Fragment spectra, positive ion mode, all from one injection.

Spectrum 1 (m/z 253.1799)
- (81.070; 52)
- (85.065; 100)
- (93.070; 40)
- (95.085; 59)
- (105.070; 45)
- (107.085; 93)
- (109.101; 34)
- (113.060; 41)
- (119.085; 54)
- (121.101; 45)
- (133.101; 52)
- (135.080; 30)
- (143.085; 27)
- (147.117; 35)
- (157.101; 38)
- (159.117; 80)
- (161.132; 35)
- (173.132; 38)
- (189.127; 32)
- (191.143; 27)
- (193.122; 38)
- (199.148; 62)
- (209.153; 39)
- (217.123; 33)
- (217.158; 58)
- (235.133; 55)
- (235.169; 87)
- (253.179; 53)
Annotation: The ion is C15H25O3+. Retention time: 478 s.
Peaks:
m/z 81.070 C6H9+
m/z 85.065 C5H9O+
m/z 93.070 C7H9+
m/z 95.085 C7H11+
m/z 105.070 C8H9+
m/z 107.085 C8H11+
m/z 109.101 C8H13+
m/z 113.060 C6H9O2+
m/z 119.085 C9H11+
m/z 135.080 C9H11O+
m/z 147.117 C11H15+
m/z 157.101 C12H13+ loss of C3H12O3
m/z 159.117 C12H15+ loss of C3H10O3
m/z 161.132 C12H17+ loss of C3H8O3
m/z 173.132 C13H17+ loss of C2H8O3
m/z 189.127 C13H17O+ loss of C2H8O2
m/z 191.143 C13H19O+ loss of C2H6O2
m/z 193.122 C12H17O2+ loss of C3H8O
m/z 199.148 C15H19+ loss of 3 H2O
m/z 209.153 C13H21O2+ loss of C2H4O
m/z 217.158 C15H21O+ loss of 2 H2O
m/z 235.169 C15H23O2+ loss of H2O
m/z 253.179 C15H25O3+ (precursor)

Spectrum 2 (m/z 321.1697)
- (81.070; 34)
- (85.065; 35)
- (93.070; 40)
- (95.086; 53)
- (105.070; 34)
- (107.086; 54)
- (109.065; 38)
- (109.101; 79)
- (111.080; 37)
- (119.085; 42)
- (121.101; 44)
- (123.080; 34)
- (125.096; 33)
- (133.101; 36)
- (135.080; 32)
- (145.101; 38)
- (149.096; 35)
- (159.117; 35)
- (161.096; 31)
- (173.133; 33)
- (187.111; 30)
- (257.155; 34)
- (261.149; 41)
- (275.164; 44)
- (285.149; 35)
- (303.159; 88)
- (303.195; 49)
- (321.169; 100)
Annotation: The ion is C18H25O5+. Retention time: 478 s.
Peaks:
m/z 81.070 C6H9+
m/z 85.065 C5H9O+
m/z 93.070 C7H9+
m/z 95.086 C7H11+
m/z 105.070 C8H9+
m/z 107.086 C8H11+
m/z 109.065 C7H9O+
m/z 109.101 C8H13+
m/z 111.080 C7H11O+
m/z 119.085 C9H11+
m/z 125.096 C8H13O+
m/z 135.080 C9H11O+
m/z 145.101 C11H13+
m/z 149.096 C10H13O+
m/z 159.117 C12H15+
m/z 161.096 C11H13O+
m/z 173.133 C13H17+
m/z 187.111 C13H15O+
m/z 261.149 C16H21O3+ loss of C2H4O2
m/z 275.164 C17H23O3+ loss of CH2O2
m/z 285.149 C18H21O3+ loss of 2 H2O
m/z 303.159 C18H23O4+ loss of H2O
m/z 321.169 C18H25O5+ (precursor)

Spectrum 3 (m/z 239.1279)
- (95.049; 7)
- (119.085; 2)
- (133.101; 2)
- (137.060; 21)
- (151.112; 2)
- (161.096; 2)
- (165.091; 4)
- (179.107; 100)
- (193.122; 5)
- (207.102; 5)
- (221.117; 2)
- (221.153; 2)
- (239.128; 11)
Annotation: Ion C13H19O4+, likely [M+H]+ of C13H18O4; structure open. Retention time: 478 s.
Peaks:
m/z 95.049 C6H7O+
m/z 137.060 C8H9O2+
m/z 165.091 C10H13O2+ loss of C3H6O2
m/z 179.107 C11H15O2+ loss of C2H4O2
m/z 193.122 C12H17O2+ loss of CH2O2
m/z 207.102 C12H15O3+ loss of CH4O
m/z 239.128 C13H19O4+ (precursor)

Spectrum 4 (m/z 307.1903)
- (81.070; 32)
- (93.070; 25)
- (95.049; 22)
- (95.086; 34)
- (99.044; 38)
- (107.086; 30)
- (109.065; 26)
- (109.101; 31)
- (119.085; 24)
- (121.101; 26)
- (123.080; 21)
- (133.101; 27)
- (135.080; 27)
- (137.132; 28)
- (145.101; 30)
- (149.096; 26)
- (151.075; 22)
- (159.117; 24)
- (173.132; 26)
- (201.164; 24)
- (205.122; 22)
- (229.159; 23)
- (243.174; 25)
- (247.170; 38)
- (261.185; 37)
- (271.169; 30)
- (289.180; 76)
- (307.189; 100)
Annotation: The ion is C18H27O4+. Retention time: 479 s.
Peaks:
m/z 81.070 C6H9+
m/z 93.070 C7H9+
m/z 95.049 C6H7O+
m/z 95.086 C7H11+
m/z 99.044 C5H7O2+
m/z 107.086 C8H11+
m/z 109.065 C7H9O+
m/z 109.101 C8H13+
m/z 119.085 C9H11+
m/z 135.080 C9H11O+
m/z 137.132 C10H17+
m/z 145.101 C11H13+
m/z 149.096 C10H13O+
m/z 151.075 C9H11O2+
m/z 159.117 C12H15+
m/z 173.132 C13H17+
m/z 201.164 C15H21+
m/z 205.122 C13H17O2+
m/z 229.159 C16H21O+ loss of C2H6O3
m/z 243.174 C17H23O+ loss of CH2O2 + H2O
m/z 247.170 C16H23O2+ loss of C2H4O2
m/z 261.185 C17H25O2+ loss of CH2O2
m/z 271.169 C18H23O2+ loss of 2 H2O
m/z 289.180 C18H25O3+ loss of H2O
m/z 307.189 C18H27O4+ (precursor)

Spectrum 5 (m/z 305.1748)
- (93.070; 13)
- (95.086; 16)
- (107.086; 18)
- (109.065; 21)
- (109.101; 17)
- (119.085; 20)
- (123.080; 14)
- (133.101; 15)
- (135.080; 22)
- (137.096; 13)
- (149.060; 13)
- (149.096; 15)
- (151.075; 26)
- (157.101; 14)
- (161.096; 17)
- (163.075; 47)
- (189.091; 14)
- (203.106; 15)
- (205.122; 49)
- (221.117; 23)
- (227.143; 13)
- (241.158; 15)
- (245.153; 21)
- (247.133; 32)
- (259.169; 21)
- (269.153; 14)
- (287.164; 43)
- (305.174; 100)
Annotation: The ion is C18H25O4+. Retention time: 479 s.
Peaks:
m/z 93.070 C7H9+
m/z 95.086 C7H11+
m/z 107.086 C8H11+
m/z 109.065 C7H9O+
m/z 109.101 C8H13+
m/z 119.085 C9H11+
m/z 135.080 C9H11O+
m/z 137.096 C9H13O+
m/z 149.060 C9H9O2+
m/z 149.096 C10H13O+
m/z 151.075 C9H11O2+
m/z 157.101 C12H13+
m/z 161.096 C11H13O+
m/z 163.075 C10H11O2+
m/z 189.091 C12H13O2+
m/z 203.106 C13H15O2+
m/z 205.122 C13H17O2+
m/z 221.117 C13H17O3+ loss of C5H8O
m/z 227.143 C16H19O+ loss of C2H6O3
m/z 241.158 C17H21O+ loss of CH2O2 + H2O
m/z 245.153 C16H21O2+ loss of C2H4O2
m/z 247.133 C15H19O3+ loss of C3H6O
m/z 259.169 C17H23O2+ loss of CH2O2
m/z 269.153 C18H21O2+ loss of 2 H2O
m/z 287.164 C18H23O3+ loss of H2O
m/z 305.174 C18H25O4+ (precursor)

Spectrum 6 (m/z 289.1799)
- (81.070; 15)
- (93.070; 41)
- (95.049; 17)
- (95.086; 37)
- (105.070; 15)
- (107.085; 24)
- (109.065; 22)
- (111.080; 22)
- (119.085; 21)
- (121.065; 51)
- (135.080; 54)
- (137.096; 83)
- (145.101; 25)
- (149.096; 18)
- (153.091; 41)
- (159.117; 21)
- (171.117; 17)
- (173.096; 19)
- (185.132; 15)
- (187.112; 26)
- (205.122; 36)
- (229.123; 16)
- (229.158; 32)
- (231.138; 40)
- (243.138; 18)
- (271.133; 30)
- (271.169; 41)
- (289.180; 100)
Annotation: The ion is C18H25O3+. Retention time: 480 s.
Peaks:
m/z 81.070 C6H9+
m/z 93.070 C7H9+
m/z 95.049 C6H7O+
m/z 95.086 C7H11+
m/z 105.070 C8H9+
m/z 107.085 C8H11+
m/z 109.065 C7H9O+
m/z 111.080 C7H11O+
m/z 119.085 C9H11+
m/z 121.065 C8H9O+
m/z 135.080 C9H11O+
m/z 137.096 C9H13O+
m/z 145.101 C11H13+
m/z 149.096 C10H13O+
m/z 153.091 C9H13O2+
m/z 159.117 C12H15+
m/z 171.117 C13H15+
m/z 173.096 C12H13O+
m/z 185.132 C14H17+
m/z 187.112 C13H15O+
m/z 205.122 C13H17O2+ loss of C5H8O
m/z 229.123 C15H17O2+ loss of C3H8O
m/z 229.158 C16H21O+ loss of C2H4O2
m/z 231.138 C15H19O2+ loss of C3H6O
m/z 243.138 C16H19O2+ loss of C2H6O
m/z 271.169 C18H23O2+ loss of H2O
m/z 289.180 C18H25O3+ (precursor)

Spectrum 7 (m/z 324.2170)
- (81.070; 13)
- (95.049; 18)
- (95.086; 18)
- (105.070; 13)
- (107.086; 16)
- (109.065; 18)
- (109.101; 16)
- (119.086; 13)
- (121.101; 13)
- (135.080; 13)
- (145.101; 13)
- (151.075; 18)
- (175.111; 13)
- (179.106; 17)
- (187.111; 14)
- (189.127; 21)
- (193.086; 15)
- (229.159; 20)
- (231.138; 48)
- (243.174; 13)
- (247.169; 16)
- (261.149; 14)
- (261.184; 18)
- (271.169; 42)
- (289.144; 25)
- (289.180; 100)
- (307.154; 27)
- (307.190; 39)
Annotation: Ion C18H30NO4+, likely [M+NH4]+ of C18H26O4; structure open. Retention time: 480 s.
Peaks:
m/z 81.070 C6H9+
m/z 95.049 C6H7O+
m/z 95.086 C7H11+
m/z 105.070 C8H9+
m/z 107.086 C8H11+
m/z 109.065 C7H9O+
m/z 109.101 C8H13+
m/z 119.086 C9H11+
m/z 135.080 C9H11O+
m/z 145.101 C11H13+
m/z 151.075 C9H11O2+
m/z 175.111 C12H15O+
m/z 179.106 C11H15O2+
m/z 189.127 C13H17O+
m/z 193.086 C11H13O3+
m/z 229.159 C16H21O+ loss of C2H9NO3
m/z 231.138 C15H19O2+ loss of C3H11NO2
m/z 243.174 C17H23O+ loss of CH7NO3
m/z 247.169 C16H23O2+ loss of C2H7NO2
m/z 261.149 C16H21O3+ loss of C2H9NO
m/z 261.184 C17H25O2+ loss of CH5NO2
m/z 271.169 C18H23O2+ loss of 2 H2O + NH3
m/z 289.180 C18H25O3+ loss of H2O + NH3
m/z 307.190 C18H27O4+ loss of NH3

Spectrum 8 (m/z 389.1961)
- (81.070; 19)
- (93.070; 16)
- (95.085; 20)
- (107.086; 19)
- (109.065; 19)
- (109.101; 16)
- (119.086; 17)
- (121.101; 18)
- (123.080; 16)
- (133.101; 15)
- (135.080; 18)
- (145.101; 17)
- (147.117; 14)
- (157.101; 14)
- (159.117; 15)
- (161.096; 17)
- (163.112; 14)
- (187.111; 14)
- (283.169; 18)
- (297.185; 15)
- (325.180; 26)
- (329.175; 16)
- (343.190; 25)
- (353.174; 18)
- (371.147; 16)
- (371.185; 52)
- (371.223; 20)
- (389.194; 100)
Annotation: The ion is C22H29O6+. Retention time: 481 s.
Peaks:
m/z 81.070 C6H9+
m/z 93.070 C7H9+
m/z 95.085 C7H11+
m/z 107.086 C8H11+
m/z 109.065 C7H9O+
m/z 109.101 C8H13+
m/z 119.086 C9H11+
m/z 135.080 C9H11O+
m/z 145.101 C11H13+
m/z 147.117 C11H15+
m/z 157.101 C12H13+
m/z 159.117 C12H15+
m/z 161.096 C11H13O+
m/z 163.112 C11H15O+
m/z 187.111 C13H15O+
m/z 283.169 C19H23O2+
m/z 297.185 C20H25O2+ loss of C2H4O4
m/z 325.180 C21H25O3+ loss of CH2O2 + H2O
m/z 329.175 C20H25O4+ loss of C2H4O2
m/z 343.190 C21H27O4+ loss of CH2O2
m/z 353.174 C22H25O4+ loss of 2 H2O
m/z 371.185 C22H27O5+ loss of H2O
m/z 389.194 C22H29O6+ (precursor)

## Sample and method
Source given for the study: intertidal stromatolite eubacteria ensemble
Instrument: Q Exactive
Preparation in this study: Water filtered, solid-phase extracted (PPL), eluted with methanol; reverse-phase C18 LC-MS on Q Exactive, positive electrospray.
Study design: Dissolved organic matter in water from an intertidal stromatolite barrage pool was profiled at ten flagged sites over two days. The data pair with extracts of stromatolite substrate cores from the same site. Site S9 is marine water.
Run details: setting: stromatolite barrage pool; method: C18 reverse phase, positive ESI, Q Exactive; site: S5; material: pool water (dissolved organic matter)
Title: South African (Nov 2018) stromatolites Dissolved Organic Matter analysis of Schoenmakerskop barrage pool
